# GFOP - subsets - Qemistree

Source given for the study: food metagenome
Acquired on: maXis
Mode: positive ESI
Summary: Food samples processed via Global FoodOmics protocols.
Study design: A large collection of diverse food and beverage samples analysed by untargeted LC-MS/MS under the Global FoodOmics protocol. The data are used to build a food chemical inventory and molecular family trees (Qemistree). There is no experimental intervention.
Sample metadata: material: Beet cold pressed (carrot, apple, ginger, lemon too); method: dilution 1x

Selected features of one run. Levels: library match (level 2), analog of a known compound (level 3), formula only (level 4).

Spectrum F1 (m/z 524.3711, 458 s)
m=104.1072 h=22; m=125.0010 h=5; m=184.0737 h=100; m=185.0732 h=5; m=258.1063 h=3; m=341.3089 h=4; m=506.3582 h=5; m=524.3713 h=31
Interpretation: lysophosphatidylcholine; LPC 18:0; C26H54NO7P; [M+H]+. Branching and the place of the chain on the backbone are not determined.
Peak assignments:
- 104.1072 C5H14NO+
- 125.0010 C2H6O4P+
- 184.0737 C5H15NO4P+
- 524.3713 C26H55NO7P+ precursor

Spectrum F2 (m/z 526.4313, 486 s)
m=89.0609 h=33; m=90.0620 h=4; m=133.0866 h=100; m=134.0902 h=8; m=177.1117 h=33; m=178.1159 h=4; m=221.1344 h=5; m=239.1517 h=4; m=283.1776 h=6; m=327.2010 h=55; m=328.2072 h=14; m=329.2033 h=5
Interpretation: Likely formula C27H56O8 ([M+NH4]+, ion C27H60NO8+). Likely class: Organooxygen compounds.
Candidates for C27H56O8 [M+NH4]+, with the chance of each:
- CCCCCCCCCCCCCOCCOCCOCCOCCOCCOCCOCCO 19%
- CCCCCCCCCCCC(C)OCCOCCOCCOCCOCCOCCOCCO (in silico) 10%
- none of these 71%
Peak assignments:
- 327.2010 C14H31O8+

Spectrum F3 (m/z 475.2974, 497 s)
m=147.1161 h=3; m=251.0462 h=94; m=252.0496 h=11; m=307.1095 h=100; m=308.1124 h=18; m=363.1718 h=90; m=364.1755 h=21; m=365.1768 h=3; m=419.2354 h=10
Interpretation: Likely formula C28H43O4P ([M+H]+, ion C28H44O4P+). Likely class: Organic phosphoric acids and derivatives.
Candidates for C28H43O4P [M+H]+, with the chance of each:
- bis(2,4-ditert-butylphenyl) hydrogen phosphate, CC(C)(C)c1ccc(OP(=O)(O)Oc2ccc(C(C)(C)C)cc2C(C)(C)C)c(C(C)(C)C)c1 30%
- bis(2,6-ditert-butylphenyl) hydrogen phosphate, CC(C)(C)c1cccc(C(C)(C)C)c1OP(=O)(O)Oc1c(C(C)(C)C)cccc1C(C)(C)C 7%
- CC(C)(C)CC(C)(C)c1ccc(OP(=O)(O)Oc2ccc(C(C)(C)CC(C)(C)C)cc2)cc1 4%
- bis(3,5-ditert-butylphenyl) hydrogen phosphate, CC(C)(C)c1cc(OP(=O)(O)Oc2cc(C(C)(C)C)cc(C(C)(C)C)c2)cc(C(C)(C)C)c1 3%
- none of these 56%
Peak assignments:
- 251.0462 C12H12O4P+
- 307.1095 C16H20O4P+
- 363.1718 C20H28O4P+
- 419.2354 C24H36O4P+

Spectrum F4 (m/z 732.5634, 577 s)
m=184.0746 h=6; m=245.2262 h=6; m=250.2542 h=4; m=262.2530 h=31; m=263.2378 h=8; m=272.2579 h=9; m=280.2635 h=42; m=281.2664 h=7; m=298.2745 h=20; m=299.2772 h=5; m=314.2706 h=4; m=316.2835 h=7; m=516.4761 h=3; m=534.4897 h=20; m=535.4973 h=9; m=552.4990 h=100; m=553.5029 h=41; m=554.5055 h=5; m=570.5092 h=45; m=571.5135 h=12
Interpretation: Likely formula C40H77NO10 ([M+H]+, ion C40H78NO10+). Likely class: Sphingolipids.
Peak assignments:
- 245.2262 C18H29+
- 262.2530 C18H32N+
- 263.2378 C18H31O+
- 272.2579 C16H34NO2+
- 280.2635 C18H34NO+
- 298.2745 C18H36NO2+
- 534.4897 C34H64NO3+
- 552.4990 C34H66NO4+
- 570.5092 C34H68NO5+

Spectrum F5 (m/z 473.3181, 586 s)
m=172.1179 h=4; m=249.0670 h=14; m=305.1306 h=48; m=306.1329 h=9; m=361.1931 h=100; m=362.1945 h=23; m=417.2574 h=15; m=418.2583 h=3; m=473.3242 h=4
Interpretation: Likely formula C29H45O3P ([M+H]+, ion C29H46O3P+). Likely class: Benzene and substituted derivatives.
Candidates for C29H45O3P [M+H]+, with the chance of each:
- CC(C)(C)c1ccc(OP(C)(=O)Oc2ccc(C(C)(C)C)cc2C(C)(C)C)c(C(C)(C)C)c1 25%
- bis(2,4-ditert-butylphenyl) methyl phosphite, COP(Oc1ccc(C(C)(C)C)cc1C(C)(C)C)Oc1ccc(C(C)(C)C)cc1C(C)(C)C 14%
- Cc1cc(C(C)(C)C)c(OP(O)Oc2ccc(C(C)(C)C)cc2C(C)(C)C)c(C(C)(C)C)c1 11%
- none of these 50%
Peak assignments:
- 249.0670 C13H14O3P+
- 305.1306 C17H22O3P+
- 361.1931 C21H30O3P+
- 417.2574 C25H38O3P+

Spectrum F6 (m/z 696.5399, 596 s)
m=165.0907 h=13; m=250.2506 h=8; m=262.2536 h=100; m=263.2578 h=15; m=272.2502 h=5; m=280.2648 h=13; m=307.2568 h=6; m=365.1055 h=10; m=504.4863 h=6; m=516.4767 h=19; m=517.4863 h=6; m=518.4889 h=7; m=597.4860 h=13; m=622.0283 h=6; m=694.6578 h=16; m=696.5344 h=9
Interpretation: Likely formula C40H73NO8 ([M+H]+, ion C40H74NO8+). Likely class: Sphingolipids.
Peak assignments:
- 165.0907 C10H13O2+
- 262.2536 C18H32N+
- 280.2648 C18H34NO+
- 516.4767 C34H62NO2+
- 696.5344 C40H74NO8+ precursor

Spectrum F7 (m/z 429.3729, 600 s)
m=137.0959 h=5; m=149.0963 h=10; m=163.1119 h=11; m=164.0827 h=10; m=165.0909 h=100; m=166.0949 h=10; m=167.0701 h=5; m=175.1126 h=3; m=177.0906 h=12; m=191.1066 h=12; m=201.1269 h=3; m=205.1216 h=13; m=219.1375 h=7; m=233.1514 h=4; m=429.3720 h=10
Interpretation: Best ion formula, uncertain: C29H49O2+.
Peak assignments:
- 137.0959 C9H13O+
- 149.0963 C10H13O+
- 163.1119 C11H15O+
- 164.0827 C10H12O2+•
- 165.0909 C10H13O2+
- 177.0906 C11H13O2+
- 191.1066 C12H15O2+
- 205.1216 C13H17O2+
- 219.1375 C14H19O2+
- 429.3720 C29H49O2+ precursor

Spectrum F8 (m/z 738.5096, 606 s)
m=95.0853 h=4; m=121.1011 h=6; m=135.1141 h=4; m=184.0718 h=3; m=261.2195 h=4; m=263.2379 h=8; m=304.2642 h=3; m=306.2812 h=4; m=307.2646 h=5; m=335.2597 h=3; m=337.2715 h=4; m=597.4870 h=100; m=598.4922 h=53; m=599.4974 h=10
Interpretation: PE 36:5, C41H72NO8P, [M+H]+; phosphatidylethanolamine by its class-specific fragments.
Peak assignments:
- 95.0853 C7H11+
- 121.1011 C9H13+
- 263.2379 C18H31O+
- 307.2646 C20H35O2+

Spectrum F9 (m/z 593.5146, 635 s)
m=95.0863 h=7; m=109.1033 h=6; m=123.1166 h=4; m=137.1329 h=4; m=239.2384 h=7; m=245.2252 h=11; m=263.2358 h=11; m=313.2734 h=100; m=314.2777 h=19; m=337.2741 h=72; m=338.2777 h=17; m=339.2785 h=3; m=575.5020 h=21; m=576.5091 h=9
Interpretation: Likely formula C37H68O5 ([M+H]+, ion C37H69O5+). Likely class: Glycerolipids.
Peak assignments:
- 95.0863 C7H11+
- 137.1329 C10H17+
- 313.2734 C19H37O3+
- 337.2741 C21H37O3+
- 575.5020 C37H67O4+

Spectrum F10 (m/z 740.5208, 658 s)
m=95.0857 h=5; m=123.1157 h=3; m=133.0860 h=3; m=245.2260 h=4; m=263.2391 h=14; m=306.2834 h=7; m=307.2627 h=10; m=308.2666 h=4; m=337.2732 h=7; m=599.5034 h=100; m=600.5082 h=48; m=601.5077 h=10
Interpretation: phosphatidylethanolamine; PE 36:4; C41H74NO8P; [M+H]+.
Peak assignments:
- 95.0857 C7H11+
- 307.2627 C20H35O2+
- 337.2732 C21H37O3+
- 599.5034 C39H67O4+

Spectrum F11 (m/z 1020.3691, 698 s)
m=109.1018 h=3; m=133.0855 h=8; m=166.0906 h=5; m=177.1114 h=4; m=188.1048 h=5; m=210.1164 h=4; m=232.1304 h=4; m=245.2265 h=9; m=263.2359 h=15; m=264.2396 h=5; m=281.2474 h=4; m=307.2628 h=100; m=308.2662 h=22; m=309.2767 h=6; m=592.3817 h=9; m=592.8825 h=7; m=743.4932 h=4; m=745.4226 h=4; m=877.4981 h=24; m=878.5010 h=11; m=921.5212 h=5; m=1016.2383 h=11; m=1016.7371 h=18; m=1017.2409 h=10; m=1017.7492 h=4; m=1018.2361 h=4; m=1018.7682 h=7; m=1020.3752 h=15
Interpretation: Unassigned.

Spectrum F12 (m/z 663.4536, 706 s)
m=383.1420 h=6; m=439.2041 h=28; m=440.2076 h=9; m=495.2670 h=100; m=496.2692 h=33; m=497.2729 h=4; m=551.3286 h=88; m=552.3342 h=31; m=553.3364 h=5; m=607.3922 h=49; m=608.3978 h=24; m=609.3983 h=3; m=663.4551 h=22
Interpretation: Neutral formula C42H63O4P ([M+H]+); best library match Tris(2,4-di-tert-butylphenyl)phosphate, SMILES CC(C)(C)c1ccc(OP(=O)(Oc2ccc(C(C)(C)C)cc2C(C)(C)C)Oc2ccc(C(C)(C)C)cc2C(C)(C)C)c(C(C)(C)C)c1.
Peak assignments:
- 383.1420 C22H24O4P+
- 439.2041 C26H32O4P+
- 495.2670 C30H40O4P+
- 551.3286 C34H48O4P+
- 607.3922 C38H56O4P+
- 663.4551 C42H64O4P+ precursor

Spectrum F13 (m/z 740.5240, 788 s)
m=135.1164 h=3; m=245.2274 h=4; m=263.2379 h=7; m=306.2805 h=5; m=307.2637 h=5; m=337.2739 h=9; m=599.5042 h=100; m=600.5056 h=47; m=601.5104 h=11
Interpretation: Level 3: PE 36:4 | C41H74NO8P | [M+H]+.
Peak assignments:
- 263.2379 C18H31O+
- 306.2805 C20H36NO+
- 307.2637 C20H35O2+
- 337.2739 C21H37O3+
- 599.5042 C39H67O4+

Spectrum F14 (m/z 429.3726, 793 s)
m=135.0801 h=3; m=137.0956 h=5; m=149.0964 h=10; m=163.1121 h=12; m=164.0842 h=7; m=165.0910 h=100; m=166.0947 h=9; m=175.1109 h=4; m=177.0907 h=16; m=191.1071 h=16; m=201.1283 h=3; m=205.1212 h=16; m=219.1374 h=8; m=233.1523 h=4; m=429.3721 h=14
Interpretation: Composition C29H49O2+; not identified further. Likely class: Prenol lipids.
Peak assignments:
- 137.0956 C9H13O+
- 149.0964 C10H13O+
- 163.1121 C11H15O+
- 165.0910 C10H13O2+
- 177.0907 C11H13O2+
- 191.1071 C12H15O2+
- 219.1374 C14H19O2+
- 429.3721 C29H49O2+ precursor
